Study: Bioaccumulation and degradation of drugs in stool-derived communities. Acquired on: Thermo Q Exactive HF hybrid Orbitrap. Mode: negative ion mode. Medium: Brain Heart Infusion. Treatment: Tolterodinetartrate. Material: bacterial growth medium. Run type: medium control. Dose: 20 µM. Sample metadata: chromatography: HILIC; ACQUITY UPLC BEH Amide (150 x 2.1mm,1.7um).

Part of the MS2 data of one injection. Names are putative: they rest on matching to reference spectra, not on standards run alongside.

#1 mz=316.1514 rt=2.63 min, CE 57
316.1516 100 C13H22N3O6- precursor
128.0347 53 C5H6NO3-
102.0552 25 C4H8NO2-
130.0865 24 C6H12NO2-
187.1081 22 C8H15N2O3-
298.1397 18 C13H20N3O5-
169.0977 15 C8H13N2O2-
171.1500 12 C9H19N2O-
84.0443 11 C4H6NO-
88.0391 10 C3H6NO2-
Interpretation: Ion C13H22N3O6-, likely [M-H]- of C13H23N3O6; structure open.
Ranked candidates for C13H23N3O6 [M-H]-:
  Leu-Gly-Glu, CC(C)CC(N)C(=O)NCC(=O)NC(CCC(=O)O)C(=O)O: 0.04
  Gly-Ile-Glu, CCC(C)C(NC(=O)CN)C(=O)NC(CCC(=O)O)C(=O)O: 0.04
  Gly-Leu-Glu, CC(C)CC(NC(=O)CN)C(=O)NC(CCC(=O)O)C(=O)O: 0.03
  other: 0.89

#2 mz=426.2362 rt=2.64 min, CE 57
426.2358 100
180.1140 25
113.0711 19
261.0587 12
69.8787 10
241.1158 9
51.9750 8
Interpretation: No annotation.

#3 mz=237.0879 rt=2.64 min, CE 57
237.0882 100 C11H13N2O4- precursor
73.0397 25 C2H5N2O-
107.0495 21 C7H7O-
74.0237 17 C2H4NO2-
119.0499 11 C8H7O-
85.0397 11 C3H5N2O-
180.0650 9 C9H10NO3-
58.9629 5
Interpretation: [M-H]- of C11H14N2O4. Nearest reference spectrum Gly-Tyr, C(N)C(O)=NC(Cc1ccc(O)cc1)C(=O)O; the fit is partial, so an isomer is as likely.

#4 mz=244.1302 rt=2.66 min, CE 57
244.1301 100 C10H18N3O4- precursor
226.1195 69 C10H16N3O3-
129.1025 55 C6H13N2O-
114.0188 33 C4H4NO3-
96.0082 22 C4H2NO2-
70.0289 15 C3H4NO-
58.0290 8 C2H4NO-
155.1187 5 C8H15N2O-
200.1399 4 C9H18N3O2-
131.0455 4 C4H7N2O3-
Interpretation: The ion is C10H18N3O4-. Class: Carboxylic acids and derivatives.

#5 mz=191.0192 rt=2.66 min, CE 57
111.0080 100 C5H3O3-
87.0079 48 C3H3O3-
85.0287 29 C4H5O2-
191.0194 19 C6H7O7- precursor
129.0184 6 C5H5O4-
57.0336 5 C3H5O-
67.0181 2 C4H3O-
110.9847 2
173.0080 2 C6H5O6-
130.9984 1 C4H3O5-
Interpretation: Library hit: Citric acid; C6H8O7; [M-H]-; O=C(O)CC(O)(CC(=O)O)C(=O)O.

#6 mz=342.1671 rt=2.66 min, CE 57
227.1036 100 C10H15N2O4-
114.0553 81 C5H8NO2-
128.0345 49 C5H6NO3-
342.1676 35 C15H24N3O6- precursor
116.0709 24 C5H10NO2-
183.1128 7 C9H15N2O2-
155.0821 6 C7H11N2O2-
125.0710 4
180.0659 3
127.0867 3
Interpretation: The ion is C15H24N3O6-. Class: Carboxylic acids and derivatives.

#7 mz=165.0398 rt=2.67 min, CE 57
75.0078 100 C2H3O3-
165.0398 70 C5H9O6- precursor
147.0292 15 C5H7O5-
59.0129 12 C2H3O2-
72.9922 9 C2HO3-
129.0186 8 C5H5O4-
71.0128 5 C3H3O2-
87.0077 4
89.0233 2
111.0081 2
Interpretation: The ion is C5H9O6-. Class: Organooxygen compounds.

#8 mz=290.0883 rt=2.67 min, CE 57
128.0345 100 C5H6NO3-
200.0561 38 C8H10NO5-
290.0880 18 C11H16NO8- precursor
170.0455 7 C7H8NO4-
101.0235 4 C4H5O3-
230.0662 4 C9H12NO6-
272.0761 3
212.0565 3
84.0443 3
128.0109 3
Interpretation: Ion C11H16NO8-, likely [M-H]- of C11H17NO8; structure open. Class: Carboxylic acids and derivatives.
Ranked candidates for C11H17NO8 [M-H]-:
  N-Fructosyl pyroglutamate, O=C(O)C1CCC(=O)N1CC1(O)OC(CO)C(O)C1O: 0.30
  O=C(O)C1CCC(=O)N1CC1(O)OCC(O)C(O)C1O: 0.17
  O=C(CN1C(=O)CCC1C(=O)O)C(O)C(O)C(O)CO: 0.05
  other: 0.48

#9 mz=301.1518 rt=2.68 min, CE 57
301.1518 100 C12H21N4O5- precursor
186.1243 51 C8H16N3O2-
114.0188 41 C4H4NO3-
96.0082 31 C4H2NO2-
131.0451 16 C4H7N2O3-
70.0289 14 C3H4NO-
283.1414 9 C12H19N4O4-
129.1024 9 C6H13N2O-
73.0396 9 C2H5N2O-
113.0352 4 C4H5N2O2-
Interpretation: The ion is C12H21N4O5-.

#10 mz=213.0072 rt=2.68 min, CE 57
213.0072 100 C5H9O7S- precursor
80.9643 85 HO3S-
101.0235 28 C4H5O3-
131.0342 22 C5H7O4-
79.9565 6
Interpretation: The ion is C5H9O7S-.

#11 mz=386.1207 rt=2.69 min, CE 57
128.0349 100 C5H6NO3-
386.1193 69 C15H20N3O9- precursor
239.0655 40 C10H11N2O5-
146.0455 27 C5H8NO4-
368.1068 21 C15H18N3O8-
260.8200 16
64.0219 16
Interpretation: The ion is C15H20N3O9-.

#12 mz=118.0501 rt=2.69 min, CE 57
74.0238 100 C2H4NO2- glycinate
72.0082 53 C2H2NO2-
118.0499 18 C4H8NO3- precursor
100.9251 2
92.8577 2
72.9749 2
Interpretation: threonine, CC(O)C(N)C(=O)O; C4H9NO3, [M-H]-. No standard was run.
Ranked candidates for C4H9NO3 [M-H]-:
  threonine, CC(O)C(N)C(=O)O: 0.93
  other: 0.07

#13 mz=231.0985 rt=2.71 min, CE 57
231.0985 100 C9H15N2O5- precursor
115.0869 76 C5H11N2O-
187.1084 34 C8H15N2O3-
116.0709 25 C5H10NO2-
115.0030 21 C4H3O4-
88.0395 15 C3H6NO2-
71.0129 8 C3H3O2-
213.0875 8 C9H13N2O4-
143.1183 5 C7H15N2O-
169.0979 2
Interpretation: The ion is C9H15N2O5-. Class: Carboxylic acids and derivatives.

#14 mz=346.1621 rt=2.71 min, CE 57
346.1619 100 C14H24N3O7- precursor
128.0343 30 C5H6NO3-
328.1507 21 C14H22N3O6-
210.0766 16 C10H12NO4-
186.1246 14 C8H16N3O2-
284.1255 13 C12H18N3O5-
102.0552 10 C4H8NO2-
116.0711 9 C5H10NO2-
227.1032 8 C10H15N2O4-
150.0422 8
Interpretation: Ion C14H24N3O7-, likely [M-H]- of C14H25N3O7; structure open. Class: Polypeptides.
Ranked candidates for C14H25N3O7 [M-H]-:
  Thr-Val-Glu, CC(C)C(NC(=O)C(N)C(C)O)C(=O)NC(CCC(=O)O)C(=O)O: 0.24
  other: 0.76

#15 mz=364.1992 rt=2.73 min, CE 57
114.0552 100 C5H8NO2-
364.1988 68 C17H26N5O4- precursor
169.0977 53 C8H13N2O2-
249.1358 48 C12H17N4O2-
67.0292 15 C3H3N2-
139.0863 11 C7H11N2O-
205.1456 10
320.2097 6 C16H26N5O2-
240.1722 6
141.1033 4 C7H13N2O-
Interpretation: The ion is C17H26N5O4-.

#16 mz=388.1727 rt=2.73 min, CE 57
388.1729 100 C16H26N3O8- precursor
128.0345 98 C5H6NO3-
146.0457 45 C5H8NO4-
102.0556 25 C4H8NO2-
370.1609 22 C16H24N3O7-
130.0863 12 C6H12NO2-
314.8062 9
50.0446 8
78.9317 8
Interpretation: The ion is C16H26N3O8-.

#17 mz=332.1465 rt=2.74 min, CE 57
332.1467 100 C13H22N3O7- precursor
172.1092 31
88.0393 22 C3H6NO2-
115.0026 16 C4H3O4-
216.1351 12
71.0128 10 C3H3O2-
128.0346 10 C5H6NO3-
217.1188 7 C9H17N2O4-
203.1036 7 C8H15N2O4-
115.0866 7 C5H11N2O-
Interpretation: Ion C13H22N3O7-, likely [M-H]- of C13H23N3O7; structure open. Class: Polypeptides.
Ranked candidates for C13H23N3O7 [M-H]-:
  Thr-Val-Asp, CC(C)C(NC(=O)C(N)C(C)O)C(=O)NC(CC(=O)O)C(=O)O: 0.30
  Val-Thr-Asp, CC(C)C(N)C(=O)NC(C(=O)NC(CC(=O)O)C(=O)O)C(C)O: 0.15
  other: 0.55

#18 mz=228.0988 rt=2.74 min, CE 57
210.0882 100 C9H12N3O3-
69.0449 59 C3H5N2-
113.0347 44 C4H5N2O2-
184.1086 32 C8H14N3O2-
228.0991 21 C9H14N3O4- precursor
166.0983 19 C8H12N3O-
112.0510 11 C4H6N3O-
88.0395 10 C3H6NO2-
114.0553 8 C5H8NO2-
140.1185 4 C7H14N3-
Interpretation: Ion C9H14N3O4-, likely [M-H]- of C9H15N3O4; structure open. Class: Carboxylic acids and derivatives.

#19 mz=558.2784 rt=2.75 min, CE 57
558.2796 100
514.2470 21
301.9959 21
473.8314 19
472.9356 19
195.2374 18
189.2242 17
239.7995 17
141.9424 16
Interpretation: No annotation.

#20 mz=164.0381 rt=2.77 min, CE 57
100.0395 100 C4H6NO2-
164.0381 89 C5H10NO3S- precursor
63.9615 80
79.9564 79
76.9694 70 CHO2S-
147.0446 50
72.0081 35 C2H2NO2-
60.9743 19 CHOS-
149.0150 15
80.9642 8 HO3S-
Interpretation: Putatively Methionine sulfoxide (C5H11NO3S, [M-H]-): CS(=O)CCC(N)C(=O)O. Class: Organic acids and derivatives > Carboxylic acids and derivatives.

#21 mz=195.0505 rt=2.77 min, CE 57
195.0507 100 C6H11O7- precursor
75.0079 80 C2H3O3-
129.0186 16 C5H5O4-
59.0129 14 C2H3O2-
177.0397 13 C6H9O6-
71.0130 8 C3H3O2-
87.0079 7 C3H3O3-
72.9924 6 C2HO3-
99.0079 5 C4H3O3-
89.0236 5 C3H5O3-
Interpretation: C6H12O7, [M-H]-: Gluconic acid or an isomer (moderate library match). C(O)(C(O)C(=O)O)C(O)C(O)CO

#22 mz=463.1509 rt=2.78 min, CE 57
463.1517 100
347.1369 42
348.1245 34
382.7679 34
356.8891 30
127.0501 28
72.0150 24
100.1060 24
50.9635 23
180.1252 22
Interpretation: Unknown.

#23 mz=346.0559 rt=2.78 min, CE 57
78.9581 100 O3P- metaphosphate
211.0010 58
346.0557 31 C10H13N5O7P- precursor
134.0464 30
96.9687 10 H2O4P- dihydrogen phosphate
107.0348 7
62.9630 2
92.0246 2 C4H2N3-
72.0860 2
Interpretation: Putatively 3'-AMP (C10H14N5O7P, [M-H]-): Nc1ncnc2c1ncn2C1OC(CO)C(OP(=O)(O)O)C1O. Compound class: Nucleosides, nucleotides, and analogues / Ribonucleoside 3'-phosphates.

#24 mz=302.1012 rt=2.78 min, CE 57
242.0799 100 C7H17NO6P-
78.9582 77 O3P-
168.0427 21 C4H11NO4P-
152.9949 6 C3H6O5P-
171.0053 2
302.1005 2 C9H21NO8P- precursor
242.1537 2
242.0184 2
242.1048 2
284.1238 1
Interpretation: The ion is C9H21NO8P-.
Ranked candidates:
  Glycero-3-phosphocholine, C[N+](C)(C)CCOP(=O)([O-])OCC(O)CO as [M+HCOO]-: 0.28
  CN(C)CCOP(=O)(O)OCC(O)CO as [M+CH3COO]-: 0.09
  beta-glycerylphosphocholine, C[N+](C)(C)CCOP(=O)([O-])OC(CO)CO as [M+HCOO]-: 0.05
  other: 0.58

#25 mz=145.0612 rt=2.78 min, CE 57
88.0395 100 C3H6NO2-
145.0610 39 C5H9N2O3- precursor
101.0712 30 C4H9N2O-
73.0397 20 C2H5N2O-
115.9199 9
74.0236 4
72.0444 3
Interpretation: The ion is C5H9N2O3-. Class: Carboxylic acids and derivatives. May be an in-source fragment.

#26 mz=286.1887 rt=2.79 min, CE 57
286.1886 100 C12H24N5O3- precursor
200.1761 28 C10H22N3O-
130.0865 26 C6H12NO2-
269.1630 16
244.1665 6 C11H22N3O3-
240.7359 3
181.1446 3 C9H17N4-
Interpretation: Ion C12H24N5O3-, likely [M-H]- of C12H25N5O3; structure open. Class: Carboxylic acids and derivatives.
Ranked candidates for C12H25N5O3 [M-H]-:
  Arginylleucine, CC(C)CC(NC(=O)C(N)CCCNC(=N)N)C(=O)O: 0.28
  CCC(C)C(NC(=O)C(N)CCCN=C(N)N)C(=O)O: 0.14
  other: 0.58

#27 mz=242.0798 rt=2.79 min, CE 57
78.9582 100 O3P-
242.0806 57 C7H17NO6P- precursor
168.0426 19 C4H11NO4P-
152.9953 7 C3H6O5P-
113.0711 5
180.1143 4
224.1044 3
198.1247 2
171.0062 2
127.0510 2
Interpretation: The ion is C7H17NO6P-.

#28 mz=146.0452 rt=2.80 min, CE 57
102.0552 100 C4H8NO2-
128.0345 39 C5H6NO3-
146.0452 24 C5H8NO4- precursor
102.0334 2
Interpretation: The ion is C5H8NO4-. Class: Carboxylic acids and derivatives. May be an in-source fragment.

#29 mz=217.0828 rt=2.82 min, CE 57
88.0395 100 C3H6NO2-
217.0827 67 C8H13N2O5- precursor
199.0721 55 C8H11N2O4-
128.0345 25 C5H6NO3-
173.0928 21 C7H13N2O3-
129.1025 15 C6H13N2O-
155.0820 13 C7H11N2O2-
87.0555 10 C3H7N2O-
102.0552 5 C4H8NO2-
112.0762 4 C6H10NO-
Interpretation: The ion is C8H13N2O5-. Class: Carboxylic acids and derivatives.

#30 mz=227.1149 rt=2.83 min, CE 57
112.0508 100 C4H6N3O-
227.1149 91 C9H15N4O3- precursor
209.1042 46 C9H13N4O2-
67.0292 15 C3H3N2-
131.0819 8 C5H11N2O2-
181.1093 3
183.1250 3
166.0977 2
112.0306 2
84.0106 1
Interpretation: Tentative composition C9H15N4O3-. This ion alone may not settle the call.

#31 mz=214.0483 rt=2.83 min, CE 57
78.9582 100 O3P-
214.0483 42 C5H13NO6P- precursor
140.0111 33 C2H7NO4P-
152.9951 9 C3H6O5P-
Interpretation: The ion is C5H13NO6P-. Class: Glycerophospholipids.

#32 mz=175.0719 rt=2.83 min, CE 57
131.0454 100 C4H7N2O3-
74.0238 73 C2H4NO2-
88.0395 73 C3H6NO2-
145.0610 62 C5H9N2O3-
87.0555 37 C3H7N2O-
175.0726 17 C6H11N2O4- precursor
101.0711 9 C4H9N2O-
132.0854 5
73.0399 4
Interpretation: Ion C6H11N2O4-, likely [M-H]- of C6H12N2O4; structure open. Class: Carboxylic acids and derivatives.
Ranked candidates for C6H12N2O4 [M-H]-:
  H-Thr-Gly-OH, CC(O)C(N)C(=O)NCC(=O)O: 0.43
  H-ser-ala-oh, CC(NC(=O)C(N)CO)C(=O)O: 0.07
  Glycyl-dl-threonine, CC(O)C(NC(=O)CN)C(=O)O: 0.06
  other: 0.44

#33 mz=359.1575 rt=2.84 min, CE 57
359.1578 100 C14H23N4O7- precursor
128.0346 74 C5H6NO3-
96.0083 38 C4H2NO2-
146.0448 36 C5H8NO4-
102.0552 32 C4H8NO2-
115.0869 29 C5H11N2O-
212.1048 23
230.1144 15
324.1205 13 C14H18N3O6-
341.1475 10 C14H21N4O6-
Interpretation: The ion is C14H23N4O7-. Class: Polypeptides.

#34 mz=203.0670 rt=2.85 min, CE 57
87.0555 100 C3H7N2O-
88.0395 85 C3H6NO2-
203.0670 72 C7H11N2O5- precursor
159.0770 55 C6H11N2O3-
115.0028 29 C4H3O4-
71.0126 12 C3H3O2-
185.0556 11 C7H9N2O4-
115.0867 9 C5H11N2O-
167.0468 4 C7H7N2O3-
113.0710 3
Interpretation: The ion is C7H11N2O5-.

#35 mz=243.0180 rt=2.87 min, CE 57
243.0179 100 C6H11O8S- precursor
79.9565 67
225.0074 21 C6H9O7S-
145.0499 17 C6H9O4-
80.9641 15 HO3S-
120.9959 10 C3H5O3S-
96.9594 9 HO4S-
127.0387 4 C6H7O3-
74.9596 3
Interpretation: Ion C6H11O8S-, likely [M-H]- of C6H12O8S; structure open.

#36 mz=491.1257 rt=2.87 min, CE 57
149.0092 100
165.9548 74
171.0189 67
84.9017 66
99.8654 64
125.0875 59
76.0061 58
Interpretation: No annotation.

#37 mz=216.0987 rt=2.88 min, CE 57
216.0988 100 C8H14N3O4- precursor
87.0555 76 C3H7N2O-
154.0979 57 C7H12N3O-
198.0881 47 C8H12N3O3-
127.0507 20 C5H7N2O2-
172.1082 9 C7H14N3O2-
180.0775 6 C8H10N3O2-
199.0707 4
88.0394 4
143.8889 4
Interpretation: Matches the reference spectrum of Alanyl-l-glutamine. Formula C8H15N3O4, ion [M-H]-, structure CC(N)C(=O)NC(CCC(N)=O)C(=O)O. Belongs to Organic acids and derivatives > Carboxylic acids and derivatives.

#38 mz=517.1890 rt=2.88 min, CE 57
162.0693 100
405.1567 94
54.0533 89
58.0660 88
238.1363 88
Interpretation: Unassigned.
